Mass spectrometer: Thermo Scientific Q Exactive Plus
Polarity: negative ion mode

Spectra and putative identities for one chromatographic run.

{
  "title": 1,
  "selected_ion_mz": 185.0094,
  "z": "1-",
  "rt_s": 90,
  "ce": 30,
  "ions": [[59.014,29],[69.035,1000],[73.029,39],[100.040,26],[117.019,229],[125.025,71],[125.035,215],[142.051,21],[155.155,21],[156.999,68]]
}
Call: C7H5O6-; most likely C7H6O6 as [M-H]-. No structure assigned.
Annotated peaks: m/z 69.035 C4H5O- (C3O5 lost)
Structure candidates for C7H6O6 [M-H]-, most likely first: 3-Fumarylpyruvic acid, O=C(O)C=CC(=O)CC(=O)C(=O)O, p=0.22 | 2-hydroxy-3-(3-oxoprop-1-enyl)but-2-enedioic acid, O=CC=CC(C(=O)O)=C(O)C(=O)O, p=0.05 | 3-Carboxy-cis,cis-muconic acid, O=C(O)C=CC(=CC(=O)O)C(=O)O, p=0.04 | 1,5-dioxonane-2,4,6,9-tetrone, O=C1CCC(=O)OC(=O)CC(=O)O1, p=0.04 | none of these, p=0.65

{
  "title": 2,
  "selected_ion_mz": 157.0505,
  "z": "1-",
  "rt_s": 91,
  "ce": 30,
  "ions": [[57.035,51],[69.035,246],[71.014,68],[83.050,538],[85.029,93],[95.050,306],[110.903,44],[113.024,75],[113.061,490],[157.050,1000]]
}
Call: The ion is C7H9O4-.
Annotated peaks: m/z 157.050 C7H9O4- precursor | m/z 113.061 C6H9O2- (CO2 lost) | m/z 113.024 C5H5O3- (C2H4O lost) | m/z 95.050 C6H7O- (CH2O3 lost) | m/z 85.029 C4H5O2- (C3H4O2 lost) | m/z 83.050 C5H7O- (C2H2O3 lost) | m/z 71.014 C3H3O2- (C4H6O2 lost) | m/z 69.035 C4H5O- (C3H4O3 lost) | m/z 57.035 C3H5O- (C4H4O3 lost)

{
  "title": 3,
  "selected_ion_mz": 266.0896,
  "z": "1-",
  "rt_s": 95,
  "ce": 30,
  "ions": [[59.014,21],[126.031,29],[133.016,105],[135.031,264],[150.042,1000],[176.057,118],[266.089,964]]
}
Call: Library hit: 2'-Deoxyguanosine; C10H13N5O4; [M-H]-; N=c1nc(O)c2ncn(C3CC(O)C(CO)O3)c2[nH]1. (Nucleosides, nucleotides, and analogues > Purine nucleosides).
Annotated peaks: m/z 266.089 C10H12N5O4- precursor | m/z 176.057 C7H6N5O- (C3H6O3 lost) | m/z 150.042 C5H4N5O- (*n1cnc2c(O)nc(=N)[nH]c21) | m/z 59.014 C2H3O2-

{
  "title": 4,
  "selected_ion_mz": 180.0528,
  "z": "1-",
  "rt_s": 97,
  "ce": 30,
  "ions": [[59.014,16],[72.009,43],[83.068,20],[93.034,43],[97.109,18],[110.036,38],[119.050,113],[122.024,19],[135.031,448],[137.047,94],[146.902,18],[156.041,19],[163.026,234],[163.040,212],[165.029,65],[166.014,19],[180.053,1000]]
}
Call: C6H6N5O2-; most likely C6H7N5O2 as [M-H]-. No structure assigned. Likely class: Imidazopyrimidines.
Annotated peaks: m/z 180.053 C6H6N5O2- precursor | m/z 137.047 C5H5N4O- (HNCO lost) | m/z 135.031 C5H3N4O- (CH3NO lost) | m/z 110.036 C4H4N3O- (C2H2N2O lost) | m/z 72.009 C2H2NO2- (C4H4N4 lost)
Structure candidates for C6H7N5O2 [M-H]-, most likely first: 2-imino-7-methyl-3H-purine-6,8-diol, Cn1c(=O)[nH]c2[nH]c(N)nc(=O)c21, p=0.22 | 2-amino-9-methyl-1,7-dihydropurine-6,8-dione, Cn1c(=O)[nH]c2c(=O)[nH]c(N)nc21, p=0.19 | 2-amino-3-methyl-7,9-dihydropurine-6,8-dione, Cn1c(N)nc(=O)c2[nH]c(=O)[nH]c21, p=0.08 | Cn1c(=O)[nH]c2c(N)[nH]c(=O)nc21, p=0.08 | 2-amino-4a,5,7,8-tetrahydropteridine-4,6-dione, NC1=NC(=O)C2NC(=O)CNC2=N1, p=0.04 | none of these, p=0.39

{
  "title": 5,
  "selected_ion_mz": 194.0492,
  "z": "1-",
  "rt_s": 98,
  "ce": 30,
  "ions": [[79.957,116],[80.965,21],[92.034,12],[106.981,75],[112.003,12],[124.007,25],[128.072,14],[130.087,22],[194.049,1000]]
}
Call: The ion is C6H12NO4S-.
Annotated peaks: m/z 194.049 C6H12NO4S- precursor | m/z 130.087 C6H12NO2- (O2S lost) | m/z 128.072 C6H10NO2- (H2O2S lost) | m/z 124.007 C2H6NO3S- (C4H6O lost) | m/z 112.003 C4H2NO3- (C2H10OS lost) | m/z 106.981 C2H3O3S- (C4H9NO lost) | m/z 80.965 HO3S- (C6H11NO lost)

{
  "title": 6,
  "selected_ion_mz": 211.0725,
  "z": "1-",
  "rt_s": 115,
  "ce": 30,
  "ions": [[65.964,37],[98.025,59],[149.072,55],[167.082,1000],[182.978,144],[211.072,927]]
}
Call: C9H11N2O4-; most likely C9H12N2O4 as [M-H]-. No structure assigned.
Annotated peaks: m/z 211.072 C9H11N2O4- precursor | m/z 167.082 C8H11N2O2- (CO2 lost) | m/z 149.072 C8H9N2O- (CH2O3 lost) | m/z 98.025 C4H4NO2- (C5H7NO2 lost)

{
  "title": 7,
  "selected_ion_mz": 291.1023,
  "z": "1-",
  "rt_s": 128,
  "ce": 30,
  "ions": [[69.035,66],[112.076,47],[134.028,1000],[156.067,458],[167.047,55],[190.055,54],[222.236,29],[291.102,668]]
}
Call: The ion is C11H19N2O5S-. Likely class: Carboxylic acids and derivatives.
Annotated peaks: m/z 291.102 C11H19N2O5S- precursor | m/z 190.055 C7H12NO3S- (C4H7NO2 lost) | m/z 167.047 C7H7N2O3- (C4H12O2S lost) | m/z 156.067 C7H10NO3- (C4H9NO2S lost) | m/z 134.028 C4H8NO2S- (C7H11NO3 lost) | m/z 112.076 C6H10NO- (C5H9NO4S lost) | m/z 69.035 C4H5O-

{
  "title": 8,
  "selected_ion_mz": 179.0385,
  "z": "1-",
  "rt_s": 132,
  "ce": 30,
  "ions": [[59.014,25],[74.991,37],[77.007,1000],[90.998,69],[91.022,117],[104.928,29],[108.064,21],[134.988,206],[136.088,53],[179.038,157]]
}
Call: C6H11O4S-; most likely C6H12O4S as [M-H]-. No structure assigned.
Annotated peaks: m/z 179.038 C6H11O4S- precursor | m/z 91.022 C3H7OS- (C3H4O3 lost) | m/z 77.007 C2H5OS- (C4H6O3 lost)
Structure candidates for C6H12O4S [M-H]-, most likely first: 2-hydroxy-3-(2-hydroxyethylsulfanyl)-2-methylpropanoic acid, CC(O)(CSCCO)C(=O)O, p=0.14 | 2-hydroxy-4-(2-hydroxyethylsulfanyl)butanoic acid, O=C(O)C(O)CCSCCO, p=0.12 | O=C(O)C(O)CSCCCO (in silico), p=0.05 | none of these, p=0.69

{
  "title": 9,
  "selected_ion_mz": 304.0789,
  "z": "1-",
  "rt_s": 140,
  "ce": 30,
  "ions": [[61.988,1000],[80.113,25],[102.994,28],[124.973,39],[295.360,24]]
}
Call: Level 4: C10H14N3O8-.

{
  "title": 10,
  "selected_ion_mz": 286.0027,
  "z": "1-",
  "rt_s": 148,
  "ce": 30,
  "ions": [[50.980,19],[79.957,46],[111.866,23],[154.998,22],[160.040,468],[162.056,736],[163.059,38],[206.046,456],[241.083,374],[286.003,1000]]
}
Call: C10H8NO7S-; most likely C10H9NO7S as [M-H]-. No structure assigned.
Annotated peaks: m/z 286.003 C10H8NO7S- precursor | m/z 206.046 C10H8NO4- (SO3 lost) | m/z 162.056 C9H8NO2- (CO5S lost) | m/z 160.040 C9H6NO2- (CH2O5S lost)

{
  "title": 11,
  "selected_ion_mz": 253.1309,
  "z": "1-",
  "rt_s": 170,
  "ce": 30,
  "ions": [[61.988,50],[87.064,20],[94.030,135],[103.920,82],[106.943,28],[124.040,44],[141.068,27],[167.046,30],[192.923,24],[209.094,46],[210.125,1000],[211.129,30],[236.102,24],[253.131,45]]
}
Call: C11H17N4O3-; most likely C11H18N4O3 as [M-H]-. No structure assigned.
Annotated peaks: m/z 253.131 C11H17N4O3- precursor | m/z 210.125 C10H16N3O2- (HNCO lost) | m/z 209.094 C10H13N2O3- (CH4N2 lost) | m/z 124.040 C6H6NO2- (C5H11N3O lost) | m/z 94.030 C5H4NO- (C6H13N3O2 lost)
Structure candidates for C11H18N4O3 [M-H]-, most likely first: NC(=O)CN1CCC(NC(=O)C2CCCN2)C1=O, p=0.07 | NC(=O)NCCCC1NC(=O)C2CCCN2C1=O (in silico), p=0.03 | none of these, p=0.90

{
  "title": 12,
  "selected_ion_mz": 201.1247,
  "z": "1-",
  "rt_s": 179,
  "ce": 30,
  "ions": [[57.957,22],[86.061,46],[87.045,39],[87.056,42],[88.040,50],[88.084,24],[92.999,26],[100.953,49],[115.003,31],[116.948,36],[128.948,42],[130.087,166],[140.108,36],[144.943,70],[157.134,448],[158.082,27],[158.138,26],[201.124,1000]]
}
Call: C9H17N2O3-; most likely C9H18N2O3 as [M-H]-. No structure assigned. Likely class: Carboxylic acids and derivatives.
Annotated peaks: m/z 201.124 C9H17N2O3- precursor | m/z 158.082 C7H12NO3- (C2H5N lost) | m/z 157.134 C8H17N2O- (CO2 lost) | m/z 140.108 C8H14NO- (CH3NO2 lost) | m/z 130.087 C6H12NO2- (C3H5NO lost) | m/z 88.040 C3H6NO2- (C6H11NO lost) | m/z 87.056 C3H7N2O- (C6H10O2 lost) | m/z 87.045 C4H7O2- (C5H10N2O lost) | m/z 86.061 C4H8NO- (C5H9NO2 lost)
Structure candidates for C9H18N2O3 [M-H]-, most likely first: Ala-Ile, CCC(C)C(NC(=O)C(C)N)C(=O)O, p=0.16 | Ala-Leu, CC(C)CC(NC(=O)C(C)N)C(=O)O, p=0.13 | none of these, p=0.71

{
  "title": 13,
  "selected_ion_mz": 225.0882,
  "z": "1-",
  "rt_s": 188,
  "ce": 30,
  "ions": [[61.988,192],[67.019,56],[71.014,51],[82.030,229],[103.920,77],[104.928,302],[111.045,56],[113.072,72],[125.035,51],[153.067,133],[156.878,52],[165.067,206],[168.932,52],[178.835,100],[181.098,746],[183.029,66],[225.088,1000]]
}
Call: The ion is C10H13N2O4-. Likely class: Carboxylic acids and derivatives.
Annotated peaks: m/z 225.088 C10H13N2O4- precursor | m/z 181.098 C9H13N2O2- (CO2 lost) | m/z 165.067 C8H9N2O2- (C2H4O2 lost) | m/z 153.067 C7H9N2O2- (C3H4O2 lost) | m/z 125.035 C5H5N2O2- (C5H8O2 lost) | m/z 113.072 C5H9N2O- (C5H4O3 lost) | m/z 111.045 C6H7O2- (C4H6N2O2 lost) | m/z 82.030 C4H4NO- (C6H9NO3 lost) | m/z 71.014 C3H3O2- (C7H10N2O2 lost) | m/z 67.019 C4H3O- (C6H10N2O3 lost)

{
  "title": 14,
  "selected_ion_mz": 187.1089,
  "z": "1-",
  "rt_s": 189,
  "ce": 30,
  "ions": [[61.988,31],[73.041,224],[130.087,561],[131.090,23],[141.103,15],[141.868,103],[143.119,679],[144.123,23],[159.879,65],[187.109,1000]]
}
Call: Gly-Leu, C8H16N2O3, [M-H]-, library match (level 2). SMILES CC(C)CC(N=C(O)CN)C(=O)O Ambiguous: Gly-Ile (CCC(C)C(NC(=O)CN)C(=O)O) fits too. Compound class: Organic acids and derivatives / Carboxylic acids and derivatives.
Annotated peaks: m/z 187.109 C8H15N2O3- precursor | m/z 143.119 C7H15N2O- (CO2 lost) | m/z 141.103 C7H13N2O- (CH2O2 lost) | m/z 130.087 C6H12NO2- (C2H3NO lost) | m/z 73.041 C2H5N2O- (C6H10O2 lost)

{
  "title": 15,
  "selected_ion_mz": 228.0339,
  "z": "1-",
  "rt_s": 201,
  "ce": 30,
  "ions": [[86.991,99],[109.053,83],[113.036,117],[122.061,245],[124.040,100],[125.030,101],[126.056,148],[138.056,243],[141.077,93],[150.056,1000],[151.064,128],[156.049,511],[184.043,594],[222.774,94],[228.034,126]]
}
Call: C9H10NO4S-; most likely C9H11NO4S as [M-H]-. No structure assigned.
Annotated peaks: m/z 228.034 C9H10NO4S- precursor | m/z 184.043 C8H10NO2S- (CO2 lost) | m/z 156.049 C7H10NOS- (C2O3 lost) | m/z 151.064 C8H9NO2-• | m/z 150.056 C8H8NO2- (CH2O2S lost) | m/z 138.056 C7H8NO2- (C2H2O2S lost) | m/z 126.056 C6H8NO2- (C3H2O2S lost) | m/z 125.030 C6H7NS-• | m/z 124.040 C6H6NO2- (C3H4O2S lost) | m/z 122.061 C7H8NO- (C2H2O3S lost) | m/z 86.991 C3H3OS- (C6H7NO3 lost)
Structure candidates for C9H11NO4S [M-H]-, most likely first: CC1=C(O)C(=O)C2(C)SCC(C(=O)O)N12, p=0.08 | CC1(C)SC2C(C=O)C(=O)N2C1C(=O)O (in silico), p=0.04 | none of these, p=0.88

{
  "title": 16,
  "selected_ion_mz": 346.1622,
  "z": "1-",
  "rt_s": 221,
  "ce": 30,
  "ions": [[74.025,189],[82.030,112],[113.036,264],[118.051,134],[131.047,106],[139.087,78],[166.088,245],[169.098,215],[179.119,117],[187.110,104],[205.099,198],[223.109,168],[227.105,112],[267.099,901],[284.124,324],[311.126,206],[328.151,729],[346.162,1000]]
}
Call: C14H24N3O7-; most likely C14H25N3O7 as [M-H]-. No structure assigned. Likely class: Polypeptides.
Annotated peaks: m/z 346.162 C14H24N3O7- precursor | m/z 328.151 C14H22N3O6- (H2O lost) | m/z 311.126 C14H19N2O6- (H2O + NH3 lost) | m/z 284.124 C12H18N3O5- (C2H6O2 lost) | m/z 267.099 C12H15N2O5- (C2H9NO2 lost) | m/z 227.105 C13H13N3O-• | m/z 223.109 C11H15N2O3- (C3H9NO4 lost) | m/z 205.099 C11H13N2O2- (C3H11NO5 lost) | m/z 187.110 C8H15N2O3- (C6H9NO4 lost) | m/z 179.119 C10H15N2O- (C4H9NO6 lost) | m/z 169.098 C8H13N2O2- (C6H11NO5 lost) | m/z 166.088 C9H12NO2- (C5H12N2O5 lost) | m/z 139.087 C7H11N2O- | m/z 131.047 C4H7N2O3- | m/z 118.051 C4H8NO3- | m/z 113.036 C4H5N2O2- | m/z 82.030 C4H4NO- | m/z 74.025 C2H4NO2-
Structure candidates for C14H25N3O7 [M-H]-, most likely first: Asp-Ile-Thr, CCC(C)C(NC(=O)C(N)CC(=O)O)C(=O)NC(C(=O)O)C(C)O, p=0.16 | Asp-Leu-Thr, CC(C)CC(NC(=O)C(N)CC(=O)O)C(=O)NC(C(=O)O)C(C)O, p=0.16 | none of these, p=0.68

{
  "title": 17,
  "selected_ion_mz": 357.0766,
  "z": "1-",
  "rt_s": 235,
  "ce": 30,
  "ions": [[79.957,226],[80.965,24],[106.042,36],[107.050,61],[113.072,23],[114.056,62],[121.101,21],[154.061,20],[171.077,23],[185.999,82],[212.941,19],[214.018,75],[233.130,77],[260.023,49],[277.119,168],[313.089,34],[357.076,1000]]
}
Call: C14H17N2O7S-; most likely C14H18N2O7S as [M-H]-. No structure assigned. Likely class: Carboxylic acids and derivatives.
Annotated peaks: m/z 357.076 C14H17N2O7S- precursor | m/z 277.119 C14H17N2O4- (SO3 lost) | m/z 260.023 C9H10NO6S- (C5H7NO lost) | m/z 233.130 C13H17N2O2- (CO5S lost) | m/z 214.018 C8H8NO4S- (C6H9NO3 lost) | m/z 185.999 C7H6O4S-• | m/z 171.077 C7H11N2O3- (C7H6O4S lost) | m/z 114.056 C5H8NO2- | m/z 113.072 C5H9N2O- | m/z 107.050 C7H7O- | m/z 106.042 C7H6O-• | m/z 80.965 HO3S-
Structure candidates for C14H18N2O7S [M-H]-, most likely first: NC(Cc1ccc(OS(=O)(=O)O)cc1)C(=O)N1CCCC1C(=O)O (in silico), p=0.19 | none of these, p=0.81

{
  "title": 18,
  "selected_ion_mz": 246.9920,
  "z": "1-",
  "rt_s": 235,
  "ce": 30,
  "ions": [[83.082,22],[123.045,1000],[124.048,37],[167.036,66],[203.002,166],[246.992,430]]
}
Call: C8H7O7S-; most likely C8H8O7S as [M-H]-. No structure assigned. Likely class: Organic sulfuric acids and derivatives.
Annotated peaks: m/z 246.992 C8H7O7S- precursor | m/z 203.002 C7H7O5S- (CO2 lost) | m/z 167.036 C8H7O4- (SO3 lost) | m/z 123.045 C7H7O2- (CO5S lost)
Structure candidates for C8H8O7S [M-H]-, most likely first: 2-[4-hydroxy-3-(sulfooxy)phenyl]acetic acid, O=C(O)Cc1ccc(O)c(OS(=O)(=O)O)c1, p=0.13 | Sulfonyloxydihydroxyphenylacetic acid, O=C(O)Cc1ccc(OS(=O)(=O)O)c(O)c1, p=0.09 | none of these, p=0.78

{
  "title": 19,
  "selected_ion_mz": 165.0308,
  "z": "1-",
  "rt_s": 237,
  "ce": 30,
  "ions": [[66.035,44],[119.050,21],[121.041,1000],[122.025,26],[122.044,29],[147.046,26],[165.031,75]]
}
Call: C7H5N2O3-; most likely C7H6N2O3 as [M-H]-. No structure assigned.
Annotated peaks: m/z 165.031 C7H5N2O3- precursor | m/z 121.041 C6H5N2O- (CO2 lost) | m/z 66.035 C4H4N- (C3HNO3 lost)

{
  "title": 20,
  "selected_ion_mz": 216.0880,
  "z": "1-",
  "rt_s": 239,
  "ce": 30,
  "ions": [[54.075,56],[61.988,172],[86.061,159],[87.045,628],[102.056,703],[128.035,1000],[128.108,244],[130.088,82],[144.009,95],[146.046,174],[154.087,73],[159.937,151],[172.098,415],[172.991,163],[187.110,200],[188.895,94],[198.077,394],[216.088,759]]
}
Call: The ion is C9H14NO5-. Likely class: Carboxylic acids and derivatives.
Annotated peaks: m/z 216.088 C9H14NO5- precursor | m/z 198.077 C9H12NO4- (H2O lost) | m/z 172.098 C8H14NO3- (CO2 lost) | m/z 154.087 C8H12NO2- (CH2O3 lost) | m/z 146.046 C5H8NO4- (C4H6O lost) | m/z 130.088 C6H12NO2- (C3H2O3 lost) | m/z 128.108 C7H14NO- (C2O4 lost) | m/z 128.035 C5H6NO3- (C4H8O2 lost) | m/z 102.056 C4H8NO2- (C5H6O3 lost) | m/z 87.045 C4H7O2- (C5H7NO3 lost) | m/z 86.061 C4H8NO- (C5H6O4 lost)

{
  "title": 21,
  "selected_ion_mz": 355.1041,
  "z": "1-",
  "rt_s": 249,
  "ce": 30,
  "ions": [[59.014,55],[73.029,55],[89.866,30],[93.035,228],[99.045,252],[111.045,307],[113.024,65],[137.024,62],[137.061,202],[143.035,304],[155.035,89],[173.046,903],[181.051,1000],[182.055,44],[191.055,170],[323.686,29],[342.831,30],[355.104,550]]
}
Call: Level 3: related to the [M-H]- ion of 4-P-Coumaroylquinic acid, O=C(C=Cc1ccc(O)cc1)OC1C(O)CC(O)(C(=O)O)CC1O, with +H2O (+18.0106 Da). That gives C16H19O9-. The link is tentative.
Annotated peaks: m/z 355.104 C16H19O9- precursor | m/z 191.055 C7H11O6- (C9H8O3 lost) | m/z 181.051 C9H9O4- (C7H10O5 lost) | m/z 173.046 C7H9O5- (C9H10O4 lost) | m/z 155.035 C7H7O4- | m/z 137.061 C8H9O2- | m/z 137.024 C7H5O3- | m/z 111.045 C6H7O2- | m/z 99.045 C5H7O2- | m/z 93.035 C6H5O- | m/z 59.014 C2H3O2-

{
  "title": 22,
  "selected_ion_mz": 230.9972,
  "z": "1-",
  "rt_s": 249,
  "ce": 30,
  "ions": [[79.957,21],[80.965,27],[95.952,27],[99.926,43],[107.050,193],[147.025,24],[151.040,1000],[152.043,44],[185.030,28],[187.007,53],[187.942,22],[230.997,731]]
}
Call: C8H7O6S-; most likely C8H8O6S as [M-H]-. No structure assigned.
Annotated peaks: m/z 230.997 C8H7O6S- precursor | m/z 187.007 C7H7O4S- (CO2 lost) | m/z 151.040 C8H7O3- (SO3 lost) | m/z 107.050 C7H7O- (CO5S lost)
Structure candidates for C8H8O6S [M-H]-, most likely first: 2-[4-(sulfooxy)phenyl]acetic acid, O=C(O)Cc1ccc(OS(=O)(=O)O)cc1, p=0.30 | 3-Hydroxyphenylaceitic acid sulfate, O=C(O)Cc1cccc(OS(=O)(=O)O)c1, p=0.04 | none of these, p=0.66

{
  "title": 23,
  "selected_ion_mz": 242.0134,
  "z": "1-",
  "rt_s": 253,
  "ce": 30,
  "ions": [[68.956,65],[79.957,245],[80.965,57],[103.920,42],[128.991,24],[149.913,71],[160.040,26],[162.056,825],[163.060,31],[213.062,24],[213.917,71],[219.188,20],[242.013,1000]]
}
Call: C9H8NO5S-; most likely C9H9NO5S as [M-H]-. No structure assigned. Likely class: Organic sulfuric acids and derivatives.
Annotated peaks: m/z 242.013 C9H8NO5S- precursor | m/z 162.056 C9H8NO2- (SO3 lost) | m/z 80.965 HO3S- (C9H7NO2 lost)
Structure candidates for C9H9NO5S [M-H]-, most likely first: (6-methoxy-1H-indol-5-yl) hydrogen sulfate, COc1cc2[nH]ccc2cc1OS(=O)(=O)O, p=0.19 | Cn1ccc2cc(OS(=O)(=O)O)c(O)cc21 (in silico), p=0.07 | none of these, p=0.74

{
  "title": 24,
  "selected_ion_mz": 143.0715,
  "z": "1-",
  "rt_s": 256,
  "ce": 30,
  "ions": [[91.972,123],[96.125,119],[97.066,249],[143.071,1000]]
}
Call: The ion is C7H11O3-.
Annotated peaks: m/z 143.071 C7H11O3- precursor | m/z 97.066 C6H9O- (CH2O2 lost)

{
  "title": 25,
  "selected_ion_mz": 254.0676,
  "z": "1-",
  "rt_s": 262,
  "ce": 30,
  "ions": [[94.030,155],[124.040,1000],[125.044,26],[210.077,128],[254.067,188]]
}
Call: The ion is C11H12NO6-.
Annotated peaks: m/z 254.067 C11H12NO6- precursor | m/z 210.077 C10H12NO4- (CO2 lost) | m/z 124.040 C6H6NO2- (C5H6O4 lost) | m/z 94.030 C5H4NO- (C6H8O5 lost)

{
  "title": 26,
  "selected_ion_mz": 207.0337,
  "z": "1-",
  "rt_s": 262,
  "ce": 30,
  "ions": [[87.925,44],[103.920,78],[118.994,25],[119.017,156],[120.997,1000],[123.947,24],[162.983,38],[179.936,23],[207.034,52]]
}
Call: C7H11O5S-; most likely C7H12O5S as [M-H]-. No structure assigned.
Annotated peaks: m/z 207.034 C7H11O5S- precursor | m/z 120.997 C3H5O3S- (C4H6O2 lost) | m/z 119.017 C4H7O2S- (C3H4O3 lost)
Structure candidates for C7H12O5S [M-H]-, most likely first: CC(CC(=O)O)SCC(O)C(=O)O (in silico), p=0.04 | CC(CSCC(O)C(=O)O)C(=O)O (in silico), p=0.04 | O=C(O)CCCSCC(O)C(=O)O (in silico), p=0.04 | none of these, p=0.88

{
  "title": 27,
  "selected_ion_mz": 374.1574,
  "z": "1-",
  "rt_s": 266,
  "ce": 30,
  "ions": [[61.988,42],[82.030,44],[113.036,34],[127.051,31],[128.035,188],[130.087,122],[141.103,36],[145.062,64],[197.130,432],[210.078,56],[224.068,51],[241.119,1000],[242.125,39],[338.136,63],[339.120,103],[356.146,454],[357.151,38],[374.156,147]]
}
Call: C15H24N3O8-; most likely C15H25N3O8 as [M-H]-. No structure assigned. Likely class: Polypeptides.
Annotated peaks: m/z 374.156 C15H24N3O8- precursor | m/z 356.146 C15H22N3O7- (H2O lost) | m/z 339.120 C15H19N2O7- (H2O + NH3 lost) | m/z 338.136 C15H20N3O6- (2 H2O lost) | m/z 241.119 C11H17N2O4- (C4H7NO4 lost) | m/z 224.068 C9H10N3O4- (C6H14O4 lost) | m/z 210.078 C10H12NO4- (C5H12N2O4 lost) | m/z 197.130 C10H17N2O2- (C5H7NO6 lost) | m/z 145.062 C5H9N2O3- | m/z 130.087 C6H12NO2- | m/z 128.035 C5H6NO3- | m/z 82.030 C4H4NO-

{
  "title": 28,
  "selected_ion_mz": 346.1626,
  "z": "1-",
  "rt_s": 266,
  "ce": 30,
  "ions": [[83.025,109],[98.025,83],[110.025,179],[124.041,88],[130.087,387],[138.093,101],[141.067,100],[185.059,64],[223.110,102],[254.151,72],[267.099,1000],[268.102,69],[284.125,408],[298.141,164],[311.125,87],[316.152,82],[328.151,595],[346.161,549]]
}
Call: C14H24N3O7-; most likely C14H25N3O7 as [M-H]-. No structure assigned. Likely class: Polypeptides.
Annotated peaks: m/z 346.161 C14H24N3O7- precursor | m/z 328.151 C14H22N3O6- (H2O lost) | m/z 316.152 C13H22N3O6- (CH2O lost) | m/z 311.125 C14H19N2O6- (H2O + NH3 lost) | m/z 298.141 C13H20N3O5- (CH4O2 lost) | m/z 284.125 C12H18N3O5- (C2H6O2 lost) | m/z 267.099 C12H15N2O5- (C2H9NO2 lost) | m/z 254.151 C12H20N3O3- (C2H4O4 lost) | m/z 223.110 C11H15N2O3- (C3H9NO4 lost) | m/z 141.067 C6H9N2O2- | m/z 138.093 C8H12NO- | m/z 130.087 C6H12NO2- | m/z 124.041 C6H6NO2- | m/z 110.025 C5H4NO2- | m/z 98.025 C4H4NO2- | m/z 83.025 C3H3N2O-

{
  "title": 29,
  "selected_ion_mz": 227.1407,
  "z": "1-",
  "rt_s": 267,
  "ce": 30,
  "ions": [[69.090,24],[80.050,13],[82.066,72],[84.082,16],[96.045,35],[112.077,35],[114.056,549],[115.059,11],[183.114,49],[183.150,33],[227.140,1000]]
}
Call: The ion is C11H19N2O3-. Likely class: Carboxylic acids and derivatives.
Annotated peaks: m/z 227.140 C11H19N2O3- precursor | m/z 183.150 C10H19N2O- (CO2 lost) | m/z 183.114 C9H15N2O2- (C2H4O lost) | m/z 114.056 C5H8NO2- (C6H11NO lost) | m/z 112.077 C6H10NO- (C5H9NO2 lost) | m/z 96.045 C5H6NO- (C6H13NO2 lost) | m/z 82.066 C5H8N- (C6H11NO3 lost)
